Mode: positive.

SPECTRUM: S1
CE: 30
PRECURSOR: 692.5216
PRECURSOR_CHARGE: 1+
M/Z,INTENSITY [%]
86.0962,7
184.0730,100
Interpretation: Lipid: PC 29:0 (C37H74NO8P, [M+H]+). Only the total of carbons and double bonds is known. Retention 18.6 min.
Peak formulas, by exact mass: 86.0962: C5H12N+; 184.0730: C5H15NO4P+

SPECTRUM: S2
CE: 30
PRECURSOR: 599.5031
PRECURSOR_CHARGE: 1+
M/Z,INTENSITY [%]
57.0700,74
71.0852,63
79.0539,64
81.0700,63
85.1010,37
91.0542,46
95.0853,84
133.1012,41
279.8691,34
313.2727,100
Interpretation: Best ion formula, uncertain: C39H67O4+. Estimated probability 0.70. Retention 18.6 min.
Peak formulas, by exact mass: 57.0700: C4H9+; 71.0852: C5H11+; 79.0539: C6H7+; 81.0700: C6H9+; 85.1010: C6H13+; 91.0542: C7H7+; 95.0853: C7H11+; 133.1012: C10H13+; 313.2727: C19H37O3+

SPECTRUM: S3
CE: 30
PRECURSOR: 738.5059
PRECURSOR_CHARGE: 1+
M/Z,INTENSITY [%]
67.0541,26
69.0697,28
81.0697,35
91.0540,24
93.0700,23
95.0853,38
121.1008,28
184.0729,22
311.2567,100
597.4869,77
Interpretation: Composition C41H73NO8P+; not identified further. Estimated probability 1.00. Retention 18.7 min.
Peak formulas, by exact mass: 67.0541: C5H7+; 69.0697: C5H9+; 81.0697: C6H9+; 91.0540: C7H7+; 93.0700: C7H9+; 95.0853: C7H11+; 121.1008: C9H13+; 184.0729: C5H15NO4P+; 311.2567: C19H35O3+; 597.4869: C39H65O4+

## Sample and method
Sample origin: Mus musculus
MS platform: Thermo Q Exactive Orbitrap
Preparation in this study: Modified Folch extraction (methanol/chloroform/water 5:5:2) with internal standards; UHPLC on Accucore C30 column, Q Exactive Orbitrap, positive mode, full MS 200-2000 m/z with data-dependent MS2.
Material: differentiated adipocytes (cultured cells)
Time: 96 h
Genotype: wild type
Dose: 100 uM
Treatment: odd-chain fatty acid mix (FA 15:0, FA 17:0)
Strain: 3T3-L1
Project: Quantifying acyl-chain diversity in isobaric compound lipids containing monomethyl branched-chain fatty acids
